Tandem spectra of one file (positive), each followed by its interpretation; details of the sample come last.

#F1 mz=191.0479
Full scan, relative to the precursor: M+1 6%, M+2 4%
76.0220, 10 [C2H6NS+] / 76.0398, 9 [C2H6NO2+] / 88.0219, 100 [C3H6NS+] / 145.0439, 1 / 158.8206, 1 / 174.0222, 5 [C6H8NO3S+ (NH3 lost)] / 191.0479, 7 [C6H11N2O3S+ precursor]
Best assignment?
Likely formula C6H10N2O3S ([M+H]+, ion C6H11N2O3S+). Eluted at 2.4 min. Energy setting: 35.
Chance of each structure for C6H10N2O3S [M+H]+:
- 2-[[(4R)-1,3-thiazolidine-4-carbonyl]amino]acetic acid, O=C(O)CNC(=O)C1CSCN1 (in silico) (0.19)
- none of these (0.81)

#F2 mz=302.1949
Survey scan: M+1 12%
60.0813, 10 [C3H10N+] / 81.0703, 46 [C6H9+] / 85.0288, 48 [C4H5O2+] / 99.0806, 100 [C6H11O+] / 144.1015, 7 [C7H14NO2+] / 145.0494, 4 [C6H9O4+] / 243.1212, 7 [C12H19O5+ (C3H9N lost)] / 302.1955, 28 [C15H28NO5+ precursor]
Best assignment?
acylcarnitine; CAR 8:1;O; C15H27NO5; [M+H]+. Eluted at 2.4 min. Energy setting: 35.

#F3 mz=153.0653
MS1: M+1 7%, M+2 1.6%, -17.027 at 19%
92.0496, 5 [C6H6N+ (CH3NO2 lost)] / 105.0132, 1 / 108.0444, 2 [C6H6NO+ (CH3NO lost)] / 110.0597, 2 [C6H8NO+ (HNCO lost)] / 136.0388, 7 [C7H6NO2+ (NH3 lost)] / 153.0655, 100 [C7H9N2O2+ precursor]
Best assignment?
Likely formula C7H8N2O2 ([M+H]+, ion C7H9N2O2+). Eluted at 2.6 min. Energy setting: 35.
Chance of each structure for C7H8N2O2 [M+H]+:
- N1-Methyl-4-pyridone-3-carboxamide, Cn1ccc(=O)c(C(N)=O)c1 (0.38)
- N1-Methyl-2-pyridone-5-carboxamide, Cn1cc(C(N)=O)ccc1=O (0.04)
- none of these (0.58)

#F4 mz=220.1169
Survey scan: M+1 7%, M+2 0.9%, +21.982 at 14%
69.0705, 3 [C5H9+] / 72.0449, 9 [C3H6NO+] / 85.0654, 8 [C5H9O+] / 90.0553, 100 [C3H8NO2+] / 95.0494, 4 [C6H7O+] / 98.0239, 7 [C4H4NO2+] / 103.0757, 9 [C5H11O2+] / 116.0342, 16 [C4H6NO3+] / 124.0755, 16 [C7H10NO+ (C2H8O4 lost)] / 142.0858, 10 [C7H12NO2+ (C2H6O3 lost)] /
160.0968, 4 [C7H14NO3+ (C2H4O2 lost)] / 184.0965, 20 [C9H14NO3+ (2 H2O lost)] / 202.1070, 25 [C9H16NO4+ (H2O lost)] / 220.1153, 7 [C9H18NO5+ precursor]
Best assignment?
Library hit: pantothenic acid; C9H17NO5; [M+H]+; C(O)C(C)(C)C(O)C(=O)NCCC(=O)O. Eluted at 2.7 min. Energy setting: 35.

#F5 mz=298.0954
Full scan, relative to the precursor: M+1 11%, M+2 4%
54.0603, 1 / 61.0113, 7 [C2H5S+] / 75.0269, 3 [C3H7S+] / 95.8667, 1 / 97.0287, 3 [C5H5O2+] / 110.0715, 3 / 136.0615, 100 [C5H6N5+ protonated adenine] / 145.0317, 2 [C6H9O2S+] / 213.2663, 1
What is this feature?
5'-methylthioadenosine, C11H15N5O3S, [M+H]+, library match (level 2). SMILES CSCC1OC(n2cnc3c(N)ncnc32)C(O)C1O. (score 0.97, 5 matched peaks). Eluted at 2.7 min. Energy setting: 35.

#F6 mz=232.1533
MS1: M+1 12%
60.0814, 6 [C3H10N+] / 71.0497, 1 [C4H7O+] / 85.0287, 100 [C4H5O2+] / 144.1016, 3 [C7H14NO2+ (C4H8O2 lost)] / 173.0805, 11 [C8H13O4+ (C3H9N lost)] / 232.1538, 11 [C11H22NO4+ precursor]
Identity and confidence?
C11H22NO4, seen as [M]+: CAR 4:0. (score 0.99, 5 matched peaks). Eluted at 2.7 min. Energy setting: 35.

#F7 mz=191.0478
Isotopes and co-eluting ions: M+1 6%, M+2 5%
76.0219, 9 [C2H6NS+] / 76.0396, 9 [C2H6NO2+] / 88.0218, 100 [C3H6NS+] / 92.0389, 1 / 140.8797, 1 / 145.0422, 1 / 150.0267, 1 / 174.0219, 5 [C6H8NO3S+ (NH3 lost)] / 191.0480, 7 [C6H11N2O3S+ precursor]
Which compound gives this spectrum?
Likely formula C6H10N2O3S ([M+H]+, ion C6H11N2O3S+). Eluted at 2.8 min. Energy setting: 35.
Chance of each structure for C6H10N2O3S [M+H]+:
- 2-[[(4R)-1,3-thiazolidine-4-carbonyl]amino]acetic acid, O=C(O)CNC(=O)C1CSCN1 (in silico) (0.19)
- none of these (0.81)

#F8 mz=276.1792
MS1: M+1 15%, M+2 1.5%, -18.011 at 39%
60.0814, 8 [C3H10N+] / 69.0705, 5 [C5H9+] / 85.0288, 100 [C4H5O2+] / 97.0652, 3 / 103.0390, 8 [C4H7O3+] / 115.0754, 8 [C6H11O2+] / 144.1016, 4 [C7H14NO2+] / 145.0491, 10 [C6H9O4+] / 177.1265, 2 / 199.0962, 3 /
217.1070, 3 / 233.1904, 2 / 234.1847, 15 / 276.1794, 15 [C13H26NO5+ precursor]
Best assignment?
acylcarnitine; CAR 6:0;O; C13H25NO5; [M+H]+. Eluted at 2.8 min. Energy setting: 35.

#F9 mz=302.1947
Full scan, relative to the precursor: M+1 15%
60.0814, 14 [C3H10N+] / 81.0702, 53 [C6H9+] / 85.0287, 50 [C4H5O2+] / 85.0654, 3 / 95.0857, 8 [C7H11+] / 99.0807, 100 [C6H11O+] / 141.0909, 4 / 144.1014, 6 [C7H14NO2+] / 144.8698, 3 / 145.0491, 4 /
159.1012, 4 / 190.9671, 2 / 243.1223, 6 [C12H19O5+ (C3H9N lost)] / 302.1957, 28 [C15H28NO5+ precursor]
What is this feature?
Level 3: CAR 8:1;O | C15H27NO5 | [M+H]+. The places of the oxygens and of any double bond are not determined. Eluted at 2.9 min. Energy setting: 35.

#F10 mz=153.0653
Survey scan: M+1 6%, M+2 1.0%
110.0601, 3 [C6H8NO+ (HNCO lost)] / 122.0233, 1 [C6H4NO2+ (CH5N lost)] / 126.0550, 2 [C6H8NO2+ (HCN lost)] / 135.0542, 1 / 136.0390, 2 [C7H6NO2+ (NH3 lost)] / 153.0655, 100 [C7H9N2O2+ precursor]
What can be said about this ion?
[M+H]+ of C7H8N2O2: N1-Methyl-2-pyridone-5-carboxamide, Cn1cc(C(N)=O)ccc1=O. Eluted at 3.0 min. Energy setting: 35.
Chance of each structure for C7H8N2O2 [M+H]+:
- N1-Methyl-2-pyridone-5-carboxamide, Cn1cc(C(N)=O)ccc1=O (0.94)
- none of these (0.06)

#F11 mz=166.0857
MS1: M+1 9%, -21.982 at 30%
103.0547, 4 / 120.0807, 100 [C8H10N+ phenylalanine immonium] / 131.0489, 4 [C9H7O+ (H2O + NH3 lost)] / 166.0857, 13 [C9H12NO2+ precursor]
Identity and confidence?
[M+H]+ of C9H11NO2: Phenylalanine, NC(Cc1ccccc1)C(=O)O. Eluted at 3.0 min. Energy setting: 35.
Chance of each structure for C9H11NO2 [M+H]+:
- Phenylalanine, NC(Cc1ccccc1)C(=O)O (0.94)
- none of these (0.06)

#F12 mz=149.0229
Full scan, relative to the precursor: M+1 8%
53.9062, 2 / 65.0389, 4 [C5H5+ (C3O3 lost)] / 69.9881, 2 / 75.9487, 2 / 93.0334, 3 [C6H5O+ (C2O2 lost)] / 93.0701, 2 / 103.0544, 6 / 107.0492, 4 / 121.0282, 17 [C7H5O2+ (CO lost)] / 121.0391, 3 /
149.0230, 100 [C8H5O3+ precursor]
What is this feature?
Ion formula C8H5O3+; adduct and structure open. Eluted at 3.1 min. Energy setting: 35.

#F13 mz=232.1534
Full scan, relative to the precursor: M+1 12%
60.0814, 7 [C3H10N+] / 71.0496, 1 [C4H7O+] / 85.0288, 100 [C4H5O2+] / 126.0547, 1 / 144.1017, 2 [C7H14NO2+ (C4H8O2 lost)] / 173.0805, 10 [C8H13O4+ (C3H9N lost)] / 232.1537, 11 [C11H22NO4+ precursor]
Best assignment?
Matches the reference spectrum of CAR 4:0: C11H22NO4, ion [M]+. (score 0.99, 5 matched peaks). Eluted at 3.1 min. Energy setting: 35.

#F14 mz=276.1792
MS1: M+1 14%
60.0814, 8 [C3H10N+] / 69.0704, 7 [C5H9+] / 73.0653, 2 / 85.0287, 100 [C4H5O2+] / 97.0649, 5 [C6H9O+] / 103.0392, 8 [C4H7O3+] / 115.0753, 9 [C6H11O2+] / 144.1019, 5 [C7H14NO2+] / 145.0492, 8 [C6H9O4+] / 199.0966, 3 /
217.1070, 4 / 233.1900, 2 / 234.1845, 8 / 276.1797, 16 [C13H26NO5+ precursor]
Which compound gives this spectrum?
Lipid: CAR 6:0;O (C13H25NO5, [M+H]+). The places of the oxygens and of any double bond are not determined. Eluted at 3.2 min. Energy setting: 35.

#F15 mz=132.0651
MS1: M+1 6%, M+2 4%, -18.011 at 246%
52.9627, 21 / 72.0449, 85 [C3H6NO+ (C2H4O2 lost)] / 86.0062, 34 / 90.0553, 89 [C3H8NO2+ (C2H2O lost)] / 91.0547, 26 / 104.0581, 32 / 114.0552, 100 [C5H8NO2+ (H2O lost)]
Annotation?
Likely formula C5H9NO3 ([M+H]+, ion C5H10NO3+). Eluted at 3.3 min. Energy setting: 35.
Chance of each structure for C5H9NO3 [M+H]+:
- N-Acetyl-beta-alanine, CC(=O)NCCC(=O)O (0.47)
- N-acetylalanine, CC(=O)NC(C)C(=O)O (0.05)
- none of these (0.48)

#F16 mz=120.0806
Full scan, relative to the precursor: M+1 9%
74.0604, 1 / 91.0545, 2 [C7H7+ (CH3N lost)] / 93.0701, 6 [C7H9+ (HCN lost)] / 103.0544, 21 [C8H7+ (NH3 lost)] / 118.0652, 1 / 120.0807, 100 [C8H10N+ precursor]
Best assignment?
Ion formula C8H10N+; adduct and structure open. May be an in-source fragment. Eluted at 3.3 min. Energy setting: 35.

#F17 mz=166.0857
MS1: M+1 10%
103.0544, 4 / 107.0493, 2 / 120.0807, 100 [C8H10N+ phenylalanine immonium] / 131.0489, 3 / 166.0858, 2 [C9H12NO2+ precursor]
Best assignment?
[M+H]+ of C9H11NO2: Phenylalanine, NC(Cc1ccccc1)C(=O)O. Eluted at 3.3 min. Energy setting: 35.
Chance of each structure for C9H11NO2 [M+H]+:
- Phenylalanine, NC(Cc1ccccc1)C(=O)O (0.94)
- none of these (0.06)

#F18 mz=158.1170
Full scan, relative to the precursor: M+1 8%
95.0855, 1 [C7H11+ (CH5NO2 lost)] / 98.0599, 1 [C5H8NO+ (C3H8O lost)] / 102.0916, 1 [C5H12NO+ (C3H4O lost)] / 112.0754, 1 [C6H10NO+ (C2H6O lost)] / 116.0709, 1 [C5H10NO2+ (C3H6 lost)] / 158.1172, 100 [C8H16NO2+ precursor]
Identity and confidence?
Likely formula C8H15NO2 ([M+H]+, ion C8H16NO2+). Eluted at 3.5 min. Energy setting: 35.

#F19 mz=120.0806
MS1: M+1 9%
74.0603, 1 / 91.0544, 3 [C7H7+ (CH3N lost)] / 93.0700, 6 [C7H9+ (HCN lost)] / 102.0912, 1 / 103.0543, 23 [C8H7+ (NH3 lost)] / 120.0807, 100 [C8H10N+ precursor]
Annotation?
Ion formula C8H10N+; adduct and structure open. May be an in-source fragment. Eluted at 3.7 min. Energy setting: 35.

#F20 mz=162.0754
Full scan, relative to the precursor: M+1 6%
56.0500, 6 [C3H6N+] / 76.0398, 2 / 84.0447, 100 [C4H6NO+ (C2H6O3 lost)] / 98.0604, 1 [C5H8NO+ (CH2O2 + H2O lost)] / 102.0552, 4 [C4H8NO2+ (C2H4O2 lost)] / 116.0164, 3 / 116.0705, 75 [C5H10NO2+ (CH2O2 lost)] / 120.0653, 2 / 130.0496, 32 [C5H8NO3+ (CH4O lost)] / 145.0492, 9 [C6H9O4+ (NH3 lost)] /
162.0759, 8 [C6H12NO4+ precursor]
What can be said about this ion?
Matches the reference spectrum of Glutamic acid gamma methyl ester. Formula C6H11NO4, ion [M+H]+, structure COC(=O)CCC(N)C(=O)O. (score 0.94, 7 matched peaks). Eluted at 3.7 min. Energy setting: 35.

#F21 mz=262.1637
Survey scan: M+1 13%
59.0498, 4 / 60.0815, 7 [C3H10N+] / 70.9409, 1 / 85.0288, 100 [C4H5O2+] / 101.0598, 3 / 103.0395, 4 / 138.0329, 2 / 144.1018, 4 / 145.0492, 15 [C6H9O4+] / 159.0654, 2 /
179.0590, 1 / 185.0807, 3 / 248.2767, 1 / 262.1645, 33 [C12H24NO5+ precursor]
Which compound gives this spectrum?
Lipid: CAR 5:0;O (C12H23NO5, [M+H]+). Eluted at 3.8 min. Energy setting: 35.

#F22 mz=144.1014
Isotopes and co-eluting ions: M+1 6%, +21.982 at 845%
72.0813, 17 [C4H10N+ (C3H4O2 lost)] / 100.0215, 7 / 100.0477, 9 / 100.1123, 100 [C6H14N+ (CO2 lost)] / 112.0990, 7
What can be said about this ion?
Ion formula C7H14NO2+; adduct and structure open. Eluted at 3.9 min. Energy setting: 35.

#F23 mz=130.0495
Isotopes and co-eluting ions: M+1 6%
84.0447, 100 [C4H6NO+ (CH2O2 lost)] / 88.0759, 1 / 102.0551, 1 / 130.0497, 17 [C5H8NO3+ precursor]
Annotation?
Ion formula C5H8NO3+; adduct and structure open. Eluted at 3.9 min. Energy setting: 35.
Chance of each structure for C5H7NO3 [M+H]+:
- Pyroglutamic acid, O=C1CCC(C(=O)O)N1 (0.21)
- none of these (0.79)

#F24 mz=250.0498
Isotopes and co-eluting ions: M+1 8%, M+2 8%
61.9394, 35 / 83.9852, 46 [CH3KNO+] / 85.0288, 76 [C4H5O2+] / 92.0166, 46 [C2H6NOS+] / 160.9672, 100 [C3H6KO3S+ (C4H11NO lost)] / 219.1772, 42 / 250.0497, 69 [C7H17KNO4S+ precursor]
What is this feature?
Ion formula C7H17KNO4S+; adduct and structure open. Another ion of the same compound would help confirm this. Eluted at 3.9 min. Energy setting: 35.

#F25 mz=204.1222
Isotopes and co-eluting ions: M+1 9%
60.0814, 10 [C3H10N+] / 85.0288, 100 [C4H5O2+] / 101.0170, 4 / 126.0550, 1 / 144.1017, 4 [C7H14NO2+ (C2H4O2 lost)] / 145.0492, 14 [C6H9O4+ (C3H9N lost)] / 204.1227, 21 [C9H18NO4+ precursor]
Annotation?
Ion formula C9H18NO4+; adduct and structure open. Eluted at 4.0 min. Energy setting: 35.

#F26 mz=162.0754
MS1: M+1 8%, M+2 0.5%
56.0500, 2 [C3H6N+] / 84.0448, 100 [C4H6NO+ (C2H6O3 lost)] / 85.0287, 1 [C4H5O2+ (C2H7NO2 lost)] / 102.0551, 3 [C4H8NO2+ (C2H4O2 lost)] / 116.0707, 66 [C5H10NO2+ (CH2O2 lost)] / 130.0497, 28 [C5H8NO3+ (CH4O lost)] / 145.0493, 10 [C6H9O4+ (NH3 lost)] / 162.0758, 7 [C6H12NO4+ precursor]
Annotation?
Putatively Glutamic acid gamma methyl ester (C6H11NO4, [M+H]+): OC(=O)C(N)CCC(=O)OC. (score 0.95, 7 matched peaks). Eluted at 4.1 min. Energy setting: 35.

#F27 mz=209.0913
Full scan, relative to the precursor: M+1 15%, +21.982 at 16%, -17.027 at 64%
74.0241, 25 [C2H4NO2+] / 94.0654, 100 [C6H8N+] / 99.0079, 9 [C4H3O3+] / 104.0496, 4 [C7H6N+] / 118.0652, 19 [C8H8N+ (C2H5NO3 lost)] / 120.0443, 31 [C7H6NO+ (C3H7NO2 lost)] / 132.0442, 4 [C8H6NO+ (C2H7NO2 lost)] / 136.0753, 48 [C8H10NO+ (C2H3NO2 lost)] / 146.0597, 69 [C9H8NO+ (CH5NO2 lost)] / 150.0545, 28 [C8H8NO2+ (C2H5NO lost)] /
163.0860, 5 [C9H11N2O+ (CH2O2 lost)] / 164.0710, 5 [C9H10NO2+ (CH3NO lost)] / 174.0546, 47 [C10H8NO2+ (H2O + NH3 lost)] / 192.0650, 31 [C10H10NO3+ (NH3 lost)]
What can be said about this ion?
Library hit: Kynurenine; C10H12N2O3; [M+H]+; Nc1ccccc1C(=O)CC(N)C(=O)O. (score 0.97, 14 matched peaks). Eluted at 4.1 min. Energy setting: 35.

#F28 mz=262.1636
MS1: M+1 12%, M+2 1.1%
59.0497, 3 / 60.0814, 7 [C3H10N+] / 85.0287, 100 [C4H5O2+] / 101.0599, 2 / 103.0392, 2 / 126.0544, 1 / 144.1016, 4 / 145.0492, 20 [C6H9O4+] / 185.0806, 4 [C9H13O4+ (C3H11NO lost)] / 203.0906, 1 /
204.1223, 1 / 262.1642, 25 [C12H24NO5+ precursor]
Which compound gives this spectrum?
Lipid: CAR 5:0;O (C12H23NO5, [M+H]+). The places of the oxygens and of any double bond are not determined. Eluted at 4.2 min. Energy setting: 35.

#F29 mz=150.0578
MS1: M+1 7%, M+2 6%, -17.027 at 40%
56.0501, 40 [C3H6N+ (C2H6O2S lost)] / 61.0113, 25 [C2H5S+ (C3H7NO2 lost)] / 74.0241, 4 [C2H4NO2+ (C3H8S lost)] / 74.0605, 5 [C3H8NO+ (C2H4OS lost)] / 87.0267, 10 [C4H7S+ (CH5NO2 lost)] / 102.0551, 25 [C4H8NO2+ (CH4S lost)] / 104.0532, 100 [C4H10NS+ (CH2O2 lost)] / 111.9720, 2 / 133.0316, 64 [C5H9O2S+ (NH3 lost)] / 137.8317, 2 /
150.0578, 15 [C5H12NO2S+ precursor]
Which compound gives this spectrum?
Putatively Methionine (C5H11NO2S, [M+H]+): CSCCC(N)C(=O)O. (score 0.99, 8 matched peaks). Eluted at 4.2 min. Energy setting: 35.

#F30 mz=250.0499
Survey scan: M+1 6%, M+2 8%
53.0682, 8 / 65.9680, 8 / 85.0287, 10 [C4H5O2+] / 87.0428, 10 / 134.0321, 70 / 139.0947, 9 / 160.9666, 100 [C3H6KO3S+ (C4H11NO lost)] / 250.0498, 47 [C7H17KNO4S+ precursor]
Best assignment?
Ion formula C7H17KNO4S+; adduct and structure open. Another ion of the same compound would help confirm this. Eluted at 4.3 min. Energy setting: 35.

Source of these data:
Organism or sample type: Mus musculus
Acquired on: Thermo Q Exactive Orbitrap
Study design: Atlas of fetal mouse metabolism during mid-to-late gestation in normal and diabetic (Akita) pregnancy using 13C-glucose infusion. Fetal tissues were harvested at several embryonic days and infusion time points. This dataset covers placenta samples from wild type and Akita dams.
Run details: material: placenta; method: HILIC, polarity switching, 13C-glucose tracing; genotype: wild type; chromatography: HILIC; SeQuant ZIC-HILIC (150 x 2.1mm,5um)
Project: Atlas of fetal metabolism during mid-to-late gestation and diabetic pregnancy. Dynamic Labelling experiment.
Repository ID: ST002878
